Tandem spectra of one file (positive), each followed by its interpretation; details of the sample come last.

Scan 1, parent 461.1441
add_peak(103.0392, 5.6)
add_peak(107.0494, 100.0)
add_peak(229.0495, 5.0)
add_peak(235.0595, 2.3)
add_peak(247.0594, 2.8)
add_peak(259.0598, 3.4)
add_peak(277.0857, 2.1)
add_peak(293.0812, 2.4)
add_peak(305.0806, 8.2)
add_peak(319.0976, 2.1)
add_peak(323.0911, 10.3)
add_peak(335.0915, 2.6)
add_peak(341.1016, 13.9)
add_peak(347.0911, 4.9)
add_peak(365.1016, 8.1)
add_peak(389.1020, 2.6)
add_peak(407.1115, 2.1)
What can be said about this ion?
The ion is C23H25O10+. RT = 262 s.
Assigned peaks: 103.0392 C4H7O3+; 107.0494 C7H7O+; 229.0495 C13H9O4+; 323.0911 C19H15O5+; 341.1016 C19H17O6+; 347.0911 C21H15O5+; 365.1016 C21H17O6+

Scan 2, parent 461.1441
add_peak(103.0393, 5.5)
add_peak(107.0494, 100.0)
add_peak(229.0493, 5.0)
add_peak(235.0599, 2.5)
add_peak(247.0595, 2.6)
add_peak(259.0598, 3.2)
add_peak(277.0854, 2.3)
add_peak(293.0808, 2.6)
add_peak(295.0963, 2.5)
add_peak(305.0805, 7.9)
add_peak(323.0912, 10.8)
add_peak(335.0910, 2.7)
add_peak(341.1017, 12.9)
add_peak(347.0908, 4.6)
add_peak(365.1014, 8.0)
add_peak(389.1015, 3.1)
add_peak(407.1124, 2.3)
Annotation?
The ion is C23H25O10+. RT = 262 s.
Assigned peaks: 103.0393 C4H7O3+; 107.0494 C7H7O+; 229.0493 C13H9O4+; 323.0912 C19H15O5+; 341.1017 C19H17O6+; 347.0908 C21H15O5+; 365.1014 C21H17O6+

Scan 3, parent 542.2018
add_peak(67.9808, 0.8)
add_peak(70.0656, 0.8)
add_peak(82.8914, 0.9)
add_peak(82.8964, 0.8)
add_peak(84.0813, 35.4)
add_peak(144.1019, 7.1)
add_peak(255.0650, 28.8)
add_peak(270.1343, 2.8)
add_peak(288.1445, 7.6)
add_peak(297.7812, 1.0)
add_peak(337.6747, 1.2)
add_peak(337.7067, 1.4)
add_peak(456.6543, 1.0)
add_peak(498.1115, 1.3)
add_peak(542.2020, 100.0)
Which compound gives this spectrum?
C28H32NO10+; most likely C28H31NO10 as [M+H]+. No structure assigned. Class: Isoflavonoids. RT = 262 s.
Assigned peaks: 84.0813 C5H10N+; 144.1019 C7H14NO2+; 255.0650 C15H11O4+; 270.1343 C13H20NO5+; 288.1445 C13H22NO6+; 542.2020 C28H32NO10+ (precursor)

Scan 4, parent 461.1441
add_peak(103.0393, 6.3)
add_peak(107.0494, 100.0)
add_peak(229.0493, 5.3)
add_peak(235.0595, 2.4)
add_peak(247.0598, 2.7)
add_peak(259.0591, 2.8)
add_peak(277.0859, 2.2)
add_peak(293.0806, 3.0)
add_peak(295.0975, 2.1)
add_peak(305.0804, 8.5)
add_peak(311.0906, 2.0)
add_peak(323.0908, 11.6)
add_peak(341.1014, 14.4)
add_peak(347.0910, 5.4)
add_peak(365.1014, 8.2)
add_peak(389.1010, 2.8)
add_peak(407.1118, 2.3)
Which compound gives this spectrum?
C23H25O10+; most likely C23H24O10 as [M+H]+. No structure assigned. RT = 263 s.
Assigned peaks: 103.0393 C4H7O3+; 107.0494 C7H7O+; 229.0493 C13H9O4+; 323.0908 C19H15O5+; 341.1014 C19H17O6+; 347.0910 C21H15O5+; 365.1014 C21H17O6+

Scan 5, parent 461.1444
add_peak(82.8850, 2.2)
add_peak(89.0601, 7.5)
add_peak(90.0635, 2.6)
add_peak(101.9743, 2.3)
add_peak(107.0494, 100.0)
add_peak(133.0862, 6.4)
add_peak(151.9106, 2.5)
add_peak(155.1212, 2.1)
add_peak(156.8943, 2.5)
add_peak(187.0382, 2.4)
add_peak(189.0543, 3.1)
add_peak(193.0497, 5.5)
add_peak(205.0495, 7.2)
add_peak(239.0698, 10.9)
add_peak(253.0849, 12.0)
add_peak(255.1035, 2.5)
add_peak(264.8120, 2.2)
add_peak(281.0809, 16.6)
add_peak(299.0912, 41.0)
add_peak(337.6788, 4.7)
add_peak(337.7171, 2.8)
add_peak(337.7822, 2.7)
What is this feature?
The ion is C23H25O10+. RT = 266 s.
Assigned peaks: 89.0601 C4H9O2+; 107.0494 C7H7O+; 133.0862 C6H13O3+; 193.0497 C10H9O4+; 205.0495 C11H9O4+; 239.0698 C15H11O3+; 253.0849 C16H13O3+; 281.0809 C17H13O4+; 299.0912 C17H15O5+
Ranked candidates for C23H24O10 [M+H]+: O=C1C=C(c2ccc(O)cc2OC2OC(CO)C(O)C(O)C2O)C(Cc2ccc(O)cc2)O1: 0.06; Spinonin, O=C1C=C(c2ccc(O)cc2OC2OC(CO)C(O)C(O)C2O)OC1Cc1ccc(O)cc1: 0.04; O=C1C=C(c2ccc(O)cc2)C(O)Cc2ccc(OC3OC(CO)C(O)C(O)C3O)cc2O1: 0.04; not listed: 0.86

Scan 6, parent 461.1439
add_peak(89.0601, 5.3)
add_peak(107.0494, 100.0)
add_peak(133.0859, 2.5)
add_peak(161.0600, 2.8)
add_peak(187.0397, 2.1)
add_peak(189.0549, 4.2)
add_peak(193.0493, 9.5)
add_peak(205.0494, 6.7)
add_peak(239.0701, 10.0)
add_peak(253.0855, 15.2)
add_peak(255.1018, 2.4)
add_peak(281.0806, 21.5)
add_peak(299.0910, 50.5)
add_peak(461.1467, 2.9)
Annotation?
The ion is C23H25O10+. RT = 267 s.
Assigned peaks: 89.0601 C4H9O2+; 107.0494 C7H7O+; 189.0549 C11H9O3+; 193.0493 C10H9O4+; 205.0494 C11H9O4+; 239.0701 C15H11O3+; 253.0855 C16H13O3+; 281.0806 C17H13O4+; 299.0910 C17H15O5+; 461.1467 C23H25O10+ (precursor)

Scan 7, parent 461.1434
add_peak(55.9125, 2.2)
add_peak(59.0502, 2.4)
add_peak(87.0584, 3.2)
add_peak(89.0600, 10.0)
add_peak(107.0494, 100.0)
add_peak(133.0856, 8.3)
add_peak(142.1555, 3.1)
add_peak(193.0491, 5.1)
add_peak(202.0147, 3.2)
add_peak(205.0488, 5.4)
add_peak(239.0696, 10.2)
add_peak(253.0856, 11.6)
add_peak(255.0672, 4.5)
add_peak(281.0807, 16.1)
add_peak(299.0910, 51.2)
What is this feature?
The ion is C23H25O10+. RT = 269 s.
Assigned peaks: 89.0600 C4H9O2+; 107.0494 C7H7O+; 133.0856 C6H13O3+; 193.0491 C10H9O4+; 205.0488 C11H9O4+; 239.0696 C15H11O3+; 253.0856 C16H13O3+; 281.0807 C17H13O4+; 299.0910 C17H15O5+

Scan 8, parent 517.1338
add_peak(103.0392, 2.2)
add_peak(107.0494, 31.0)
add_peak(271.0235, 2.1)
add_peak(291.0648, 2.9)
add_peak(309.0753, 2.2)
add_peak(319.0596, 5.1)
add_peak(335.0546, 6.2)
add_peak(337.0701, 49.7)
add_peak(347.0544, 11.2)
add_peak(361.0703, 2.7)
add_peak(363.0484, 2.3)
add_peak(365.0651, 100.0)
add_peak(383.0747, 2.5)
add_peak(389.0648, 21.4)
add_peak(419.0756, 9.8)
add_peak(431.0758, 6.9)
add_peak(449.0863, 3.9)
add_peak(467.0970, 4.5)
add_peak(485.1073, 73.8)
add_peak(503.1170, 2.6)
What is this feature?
Ion formula probably C25H25O12+. RT = 274 s.
Assigned peaks: 107.0494 C7H7O+; 319.0596 C19H11O5+; 335.0546 C19H11O6+; 337.0701 C19H13O6+; 365.0651 C20H13O7+; 389.0648 C22H13O7+; 419.0756 C23H15O8+; 431.0758 C24H15O8+; 467.0970 C24H19O10+; 485.1073 C24H21O11+

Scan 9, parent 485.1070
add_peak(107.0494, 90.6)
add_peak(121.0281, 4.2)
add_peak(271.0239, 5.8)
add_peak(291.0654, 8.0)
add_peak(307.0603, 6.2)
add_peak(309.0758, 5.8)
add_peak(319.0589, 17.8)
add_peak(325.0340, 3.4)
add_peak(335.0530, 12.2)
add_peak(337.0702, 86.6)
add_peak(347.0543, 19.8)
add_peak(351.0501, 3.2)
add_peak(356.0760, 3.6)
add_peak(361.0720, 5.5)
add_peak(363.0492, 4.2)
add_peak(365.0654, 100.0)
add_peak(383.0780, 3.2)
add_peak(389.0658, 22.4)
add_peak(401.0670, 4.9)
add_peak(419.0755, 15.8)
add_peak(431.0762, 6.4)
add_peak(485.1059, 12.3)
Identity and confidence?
The ion is C24H21O11+. RT = 275 s.
Assigned peaks: 107.0494 C7H7O+; 121.0281 C7H5O2+; 291.0654 C18H11O4+; 307.0603 C18H11O5+; 309.0758 C18H13O5+; 319.0589 C19H11O5+; 337.0702 C19H13O6+; 347.0543 C20H11O6+; 361.0720 C21H13O6+; 363.0492 C20H11O7+; 365.0654 C20H13O7+; 389.0658 C22H13O7+; 401.0670 C23H13O7+; 419.0755 C23H15O8+; 431.0762 C24H15O8+; 485.1059 C24H21O11+ (precursor)

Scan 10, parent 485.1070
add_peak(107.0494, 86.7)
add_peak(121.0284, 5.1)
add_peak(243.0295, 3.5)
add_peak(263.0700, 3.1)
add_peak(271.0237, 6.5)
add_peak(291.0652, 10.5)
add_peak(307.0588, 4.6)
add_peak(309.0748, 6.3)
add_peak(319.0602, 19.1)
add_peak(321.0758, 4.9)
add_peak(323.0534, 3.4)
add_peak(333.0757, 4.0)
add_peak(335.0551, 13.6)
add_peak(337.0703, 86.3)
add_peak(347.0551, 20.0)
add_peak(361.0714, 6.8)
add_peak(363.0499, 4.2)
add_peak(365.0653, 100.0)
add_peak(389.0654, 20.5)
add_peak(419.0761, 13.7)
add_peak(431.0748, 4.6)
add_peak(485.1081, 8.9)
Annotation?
The ion is C24H21O11+. RT = 276 s.
Assigned peaks: 107.0494 C7H7O+; 121.0284 C7H5O2+; 291.0652 C18H11O4+; 307.0588 C18H11O5+; 309.0748 C18H13O5+; 319.0602 C19H11O5+; 321.0758 C19H13O5+; 335.0551 C19H11O6+; 337.0703 C19H13O6+; 347.0551 C20H11O6+; 361.0714 C21H13O6+; 363.0499 C20H11O7+; 365.0653 C20H13O7+; 389.0654 C22H13O7+; 419.0761 C23H15O8+; 431.0748 C24H15O8+; 485.1081 C24H21O11+ (precursor)

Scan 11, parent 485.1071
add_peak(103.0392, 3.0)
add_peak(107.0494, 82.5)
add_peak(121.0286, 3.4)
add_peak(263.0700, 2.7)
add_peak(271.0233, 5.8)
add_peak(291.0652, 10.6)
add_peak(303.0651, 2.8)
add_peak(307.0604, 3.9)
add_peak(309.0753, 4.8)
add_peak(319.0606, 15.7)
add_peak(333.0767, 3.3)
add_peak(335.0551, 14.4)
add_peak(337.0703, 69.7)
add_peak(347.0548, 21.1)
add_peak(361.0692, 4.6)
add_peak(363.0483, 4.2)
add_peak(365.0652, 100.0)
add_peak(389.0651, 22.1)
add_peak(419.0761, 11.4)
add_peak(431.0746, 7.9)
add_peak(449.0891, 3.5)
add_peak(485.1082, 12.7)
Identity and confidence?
The ion is C24H21O11+. RT = 277 s.
Assigned peaks: 107.0494 C7H7O+; 291.0652 C18H11O4+; 309.0753 C18H13O5+; 319.0606 C19H11O5+; 335.0551 C19H11O6+; 337.0703 C19H13O6+; 347.0548 C20H11O6+; 361.0692 C21H13O6+; 365.0652 C20H13O7+; 389.0651 C22H13O7+; 419.0761 C23H15O8+; 431.0746 C24H15O8+; 485.1082 C24H21O11+ (precursor)

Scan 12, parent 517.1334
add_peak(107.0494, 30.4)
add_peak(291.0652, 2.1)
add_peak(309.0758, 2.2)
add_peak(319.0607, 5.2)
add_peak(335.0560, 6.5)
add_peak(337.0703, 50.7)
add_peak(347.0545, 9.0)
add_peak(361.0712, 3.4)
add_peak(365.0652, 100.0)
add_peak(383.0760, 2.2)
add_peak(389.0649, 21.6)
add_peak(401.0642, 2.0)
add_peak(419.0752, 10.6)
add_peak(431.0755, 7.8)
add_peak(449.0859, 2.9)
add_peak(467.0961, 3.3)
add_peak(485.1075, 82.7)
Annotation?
Ion formula probably C25H25O12+. RT = 277 s.
Assigned peaks: 107.0494 C7H7O+; 319.0607 C19H11O5+; 335.0560 C19H11O6+; 337.0703 C19H13O6+; 365.0652 C20H13O7+; 389.0649 C22H13O7+; 419.0752 C23H15O8+; 431.0755 C24H15O8+; 485.1075 C24H21O11+

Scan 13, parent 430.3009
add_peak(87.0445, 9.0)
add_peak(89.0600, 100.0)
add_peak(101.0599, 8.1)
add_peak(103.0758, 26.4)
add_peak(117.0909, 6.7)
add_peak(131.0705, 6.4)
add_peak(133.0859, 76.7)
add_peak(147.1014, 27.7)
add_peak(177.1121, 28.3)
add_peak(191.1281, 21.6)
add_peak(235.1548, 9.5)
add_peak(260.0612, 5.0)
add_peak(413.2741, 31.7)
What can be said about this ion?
C19H44NO9+; most likely C19H40O9 as [M+NH4]+. No structure assigned. Class: Organooxygen compounds. RT = 282 s.
Assigned peaks: 87.0445 C4H7O2+; 89.0600 C4H9O2+; 101.0599 C5H9O2+; 103.0758 C5H11O2+; 117.0909 C6H13O2+; 131.0705 C6H11O3+; 133.0859 C6H13O3+; 147.1014 C7H15O3+; 177.1121 C8H17O4+; 191.1281 C9H19O4+; 235.1548 C11H23O5+; 413.2741 C19H41O9+

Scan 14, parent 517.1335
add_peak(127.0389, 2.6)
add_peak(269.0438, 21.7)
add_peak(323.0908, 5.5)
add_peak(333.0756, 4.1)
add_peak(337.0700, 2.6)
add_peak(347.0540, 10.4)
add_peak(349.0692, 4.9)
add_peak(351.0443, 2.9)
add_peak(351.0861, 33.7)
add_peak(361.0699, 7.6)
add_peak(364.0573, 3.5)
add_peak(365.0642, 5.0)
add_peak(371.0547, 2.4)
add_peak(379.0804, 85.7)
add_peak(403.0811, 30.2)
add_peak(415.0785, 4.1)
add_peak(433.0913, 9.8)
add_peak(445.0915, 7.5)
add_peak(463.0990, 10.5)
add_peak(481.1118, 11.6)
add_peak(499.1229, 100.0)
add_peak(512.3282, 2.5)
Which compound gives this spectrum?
C25H25O12+; most likely C25H24O12 as [M+H]+. No structure assigned. RT = 285 s.
Assigned peaks: 269.0438 C15H9O5+; 323.0908 C19H15O5+; 333.0756 C20H13O5+; 351.0861 C20H15O6+; 365.0642 C20H13O7+; 379.0804 C21H15O7+; 403.0811 C23H15O7+; 433.0913 C24H17O8+; 445.0915 C25H17O8+; 481.1118 C25H21O10+; 499.1229 C25H23O11+

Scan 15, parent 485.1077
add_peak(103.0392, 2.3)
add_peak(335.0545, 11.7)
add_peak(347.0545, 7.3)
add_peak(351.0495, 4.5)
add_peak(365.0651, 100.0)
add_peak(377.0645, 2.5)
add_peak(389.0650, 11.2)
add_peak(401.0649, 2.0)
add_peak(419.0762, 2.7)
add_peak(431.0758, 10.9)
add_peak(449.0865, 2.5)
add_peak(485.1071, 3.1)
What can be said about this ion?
Ion formula probably C24H21O11+. RT = 285 s.
Assigned peaks: 335.0545 C19H11O6+; 347.0545 C20H11O6+; 351.0495 C19H11O7+; 365.0651 C20H13O7+; 389.0650 C22H13O7+; 431.0758 C24H15O8+; 485.1071 C24H21O11+ (precursor)

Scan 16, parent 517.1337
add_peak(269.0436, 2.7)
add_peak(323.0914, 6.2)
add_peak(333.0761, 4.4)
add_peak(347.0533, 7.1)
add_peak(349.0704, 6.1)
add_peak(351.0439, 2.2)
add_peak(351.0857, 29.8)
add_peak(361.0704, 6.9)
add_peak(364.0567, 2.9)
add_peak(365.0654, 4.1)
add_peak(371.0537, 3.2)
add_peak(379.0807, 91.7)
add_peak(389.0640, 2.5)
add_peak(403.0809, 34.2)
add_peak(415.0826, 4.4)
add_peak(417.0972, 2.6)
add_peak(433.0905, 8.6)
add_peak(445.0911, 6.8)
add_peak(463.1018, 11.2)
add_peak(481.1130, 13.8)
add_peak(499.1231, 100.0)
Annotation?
The ion is C25H25O12+. RT = 286 s.
Assigned peaks: 323.0914 C19H15O5+; 333.0761 C20H13O5+; 349.0704 C20H13O6+; 351.0857 C20H15O6+; 365.0654 C20H13O7+; 379.0807 C21H15O7+; 403.0809 C23H15O7+; 415.0826 C24H15O7+; 433.0905 C24H17O8+; 445.0911 C25H17O8+; 463.1018 C25H19O9+; 481.1130 C25H21O10+; 499.1231 C25H23O11+

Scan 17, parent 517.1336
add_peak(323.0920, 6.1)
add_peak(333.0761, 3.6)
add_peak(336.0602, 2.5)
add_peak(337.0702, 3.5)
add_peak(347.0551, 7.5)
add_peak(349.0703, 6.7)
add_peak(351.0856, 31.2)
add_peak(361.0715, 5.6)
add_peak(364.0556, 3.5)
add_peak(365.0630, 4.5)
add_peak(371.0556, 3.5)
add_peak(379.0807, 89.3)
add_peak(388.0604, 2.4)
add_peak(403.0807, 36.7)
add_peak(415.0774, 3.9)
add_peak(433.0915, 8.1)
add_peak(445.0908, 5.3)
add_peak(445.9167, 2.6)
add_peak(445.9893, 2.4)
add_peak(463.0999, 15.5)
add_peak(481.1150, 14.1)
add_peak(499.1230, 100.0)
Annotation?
C25H25O12+; most likely C25H24O12 as [M+H]+. No structure assigned. RT = 287 s.
Assigned peaks: 323.0920 C19H15O5+; 349.0703 C20H13O6+; 351.0856 C20H15O6+; 379.0807 C21H15O7+; 403.0807 C23H15O7+; 433.0915 C24H17O8+; 445.0908 C25H17O8+; 499.1230 C25H23O11+

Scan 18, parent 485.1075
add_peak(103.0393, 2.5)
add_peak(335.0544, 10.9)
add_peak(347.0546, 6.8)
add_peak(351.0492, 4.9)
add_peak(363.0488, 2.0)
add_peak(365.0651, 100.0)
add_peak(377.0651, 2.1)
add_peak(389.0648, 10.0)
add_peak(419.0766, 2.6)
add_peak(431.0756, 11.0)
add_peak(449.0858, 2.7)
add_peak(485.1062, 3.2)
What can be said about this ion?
Ion formula probably C24H21O11+. RT = 287 s.
Assigned peaks: 335.0544 C19H11O6+; 347.0546 C20H11O6+; 351.0492 C19H11O7+; 365.0651 C20H13O7+; 389.0648 C22H13O7+; 431.0756 C24H15O8+; 485.1062 C24H21O11+ (precursor)

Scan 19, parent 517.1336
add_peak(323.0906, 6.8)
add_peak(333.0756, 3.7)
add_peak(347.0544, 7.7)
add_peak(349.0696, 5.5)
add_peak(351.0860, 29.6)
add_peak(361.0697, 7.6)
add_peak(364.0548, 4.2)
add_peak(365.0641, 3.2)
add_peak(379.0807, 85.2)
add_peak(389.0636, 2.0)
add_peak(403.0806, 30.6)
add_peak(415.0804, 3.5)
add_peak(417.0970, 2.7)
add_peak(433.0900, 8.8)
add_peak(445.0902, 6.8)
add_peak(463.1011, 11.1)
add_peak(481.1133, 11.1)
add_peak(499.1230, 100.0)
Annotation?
C25H25O12+; most likely C25H24O12 as [M+H]+. No structure assigned. RT = 288 s.
Assigned peaks: 323.0906 C19H15O5+; 349.0696 C20H13O6+; 351.0860 C20H15O6+; 379.0807 C21H15O7+; 403.0806 C23H15O7+; 433.0900 C24H17O8+; 445.0902 C25H17O8+; 463.1011 C25H19O9+; 481.1133 C25H21O10+; 499.1230 C25H23O11+

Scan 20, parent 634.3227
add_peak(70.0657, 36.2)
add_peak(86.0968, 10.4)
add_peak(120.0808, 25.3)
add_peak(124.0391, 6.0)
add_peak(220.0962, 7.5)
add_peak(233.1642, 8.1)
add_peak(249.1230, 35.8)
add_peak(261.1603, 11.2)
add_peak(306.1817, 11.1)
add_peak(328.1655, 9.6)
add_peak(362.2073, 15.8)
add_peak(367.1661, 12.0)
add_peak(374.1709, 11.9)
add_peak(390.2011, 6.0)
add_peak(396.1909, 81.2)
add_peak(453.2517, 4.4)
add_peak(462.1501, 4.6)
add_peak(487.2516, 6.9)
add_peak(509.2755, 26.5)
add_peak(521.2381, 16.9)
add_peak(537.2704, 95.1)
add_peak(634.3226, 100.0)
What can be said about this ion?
C34H44N5O7+; most likely C34H43N5O7 as [M+H]+. No structure assigned. RT = 289 s.
Assigned peaks: 70.0657 C4H8N+; 86.0968 C5H12N+; 120.0808 C8H10N+; 124.0391 C6H6NO2+; 220.0962 C12H14NO3+; 233.1642 C14H21N2O+; 249.1230 C13H17N2O3+; 261.1603 C15H21N2O2+; 306.1817 C16H24N3O3+; 328.1655 C18H22N3O3+; 362.2073 C19H28N3O4+; 367.1661 C21H23N2O4+; 374.1709 C19H24N3O5+; 390.2011 C20H28N3O5+; 396.1909 C22H26N3O4+; 509.2755 C28H37N4O5+; 521.2381 C28H33N4O6+; 537.2704 C29H37N4O6+; 634.3226 C34H44N5O7+ (precursor)

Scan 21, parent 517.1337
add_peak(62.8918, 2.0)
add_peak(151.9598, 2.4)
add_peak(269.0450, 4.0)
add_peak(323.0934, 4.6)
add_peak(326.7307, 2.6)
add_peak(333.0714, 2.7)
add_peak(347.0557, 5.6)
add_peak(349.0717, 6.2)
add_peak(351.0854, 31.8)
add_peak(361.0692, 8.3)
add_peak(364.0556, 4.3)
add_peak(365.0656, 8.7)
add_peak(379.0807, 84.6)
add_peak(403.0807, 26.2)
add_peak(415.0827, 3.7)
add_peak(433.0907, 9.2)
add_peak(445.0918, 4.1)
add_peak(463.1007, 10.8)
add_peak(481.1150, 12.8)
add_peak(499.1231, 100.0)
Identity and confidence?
C25H25O12+; most likely C25H24O12 as [M+H]+. No structure assigned. RT = 290 s.
Assigned peaks: 349.0717 C20H13O6+; 351.0854 C20H15O6+; 365.0656 C20H13O7+; 379.0807 C21H15O7+; 403.0807 C23H15O7+; 433.0907 C24H17O8+; 445.0918 C25H17O8+; 463.1007 C25H19O9+; 499.1231 C25H23O11+

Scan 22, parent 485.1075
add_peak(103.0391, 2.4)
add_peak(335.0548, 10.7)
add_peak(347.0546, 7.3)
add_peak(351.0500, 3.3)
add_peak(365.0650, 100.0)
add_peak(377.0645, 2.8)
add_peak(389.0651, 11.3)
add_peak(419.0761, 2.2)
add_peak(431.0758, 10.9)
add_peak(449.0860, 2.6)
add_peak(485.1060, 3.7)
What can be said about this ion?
Ion formula probably C24H21O11+. RT = 290 s.
Assigned peaks: 335.0548 C19H11O6+; 347.0546 C20H11O6+; 365.0650 C20H13O7+; 389.0651 C22H13O7+; 431.0758 C24H15O8+; 485.1060 C24H21O11+ (precursor)

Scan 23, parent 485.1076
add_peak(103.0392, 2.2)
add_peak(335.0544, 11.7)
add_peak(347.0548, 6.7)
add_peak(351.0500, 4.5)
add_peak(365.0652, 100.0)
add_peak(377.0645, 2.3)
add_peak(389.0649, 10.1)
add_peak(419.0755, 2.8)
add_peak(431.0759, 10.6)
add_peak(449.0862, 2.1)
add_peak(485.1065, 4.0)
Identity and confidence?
Ion formula probably C24H21O11+. RT = 295 s.
Assigned peaks: 335.0544 C19H11O6+; 347.0548 C20H11O6+; 351.0500 C19H11O7+; 365.0652 C20H13O7+; 389.0649 C22H13O7+; 431.0759 C24H15O8+; 485.1065 C24H21O11+ (precursor)

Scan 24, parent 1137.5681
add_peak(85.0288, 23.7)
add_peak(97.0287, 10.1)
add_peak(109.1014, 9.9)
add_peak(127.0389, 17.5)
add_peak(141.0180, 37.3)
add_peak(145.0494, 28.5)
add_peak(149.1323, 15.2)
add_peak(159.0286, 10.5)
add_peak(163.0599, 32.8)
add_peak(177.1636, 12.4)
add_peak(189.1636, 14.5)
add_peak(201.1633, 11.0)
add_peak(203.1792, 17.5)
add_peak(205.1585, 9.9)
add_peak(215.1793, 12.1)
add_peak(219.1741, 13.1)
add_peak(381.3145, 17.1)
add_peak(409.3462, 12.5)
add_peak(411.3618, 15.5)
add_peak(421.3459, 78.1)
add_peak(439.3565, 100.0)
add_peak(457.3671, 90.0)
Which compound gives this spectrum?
Level 3: related to the [M+H]+ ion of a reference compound, CC1(C)CC2C3=CCC4C5(C)CCC(OC6OC(C(=O)O)C(O)C(O)C6OC6OC(CO)C(O)C(O)C6O)C(C)(CO)C5CCC4(C)C3(C)CCC2(C)C(OC2OCC(O)C(OC3OC(CO)C(O)C(O)C3O)C2O)C1O, with +CH2O (+30.0106 Da). That gives C54H88O25 ([M+H]+). The link is tentative. RT = 295 s.
Assigned peaks: 85.0288 C4H5O2+; 97.0287 C5H5O2+; 109.1014 C8H13+; 127.0389 C6H7O3+; 141.0180 C6H5O4+; 145.0494 C6H9O4+; 159.0286 C6H7O5+; 163.0599 C6H11O5+; 205.1585 C14H21O+; 215.1793 C16H23+; 219.1741 C15H23O+; 381.3145 C27H41O+; 421.3459 C30H45O+; 439.3565 C30H47O2+; 457.3671 C30H49O3+

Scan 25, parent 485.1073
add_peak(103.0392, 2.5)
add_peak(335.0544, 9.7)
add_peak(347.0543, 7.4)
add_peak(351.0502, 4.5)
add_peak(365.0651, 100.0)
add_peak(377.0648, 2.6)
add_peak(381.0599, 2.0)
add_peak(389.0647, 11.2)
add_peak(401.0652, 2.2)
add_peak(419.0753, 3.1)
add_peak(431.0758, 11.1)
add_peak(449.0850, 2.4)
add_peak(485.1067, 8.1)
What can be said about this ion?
Ion formula probably C24H21O11+. RT = 296 s.
Assigned peaks: 335.0544 C19H11O6+; 347.0543 C20H11O6+; 351.0502 C19H11O7+; 365.0651 C20H13O7+; 389.0647 C22H13O7+; 431.0758 C24H15O8+; 485.1067 C24H21O11+ (precursor)

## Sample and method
Species named by the depositors: Viridiplantae
MS platform: Orbitrap Fusion
Study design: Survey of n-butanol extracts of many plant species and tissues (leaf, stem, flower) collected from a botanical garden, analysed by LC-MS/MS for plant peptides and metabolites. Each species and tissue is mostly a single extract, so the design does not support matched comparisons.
Setting: botanical garden, adult live plants
Project: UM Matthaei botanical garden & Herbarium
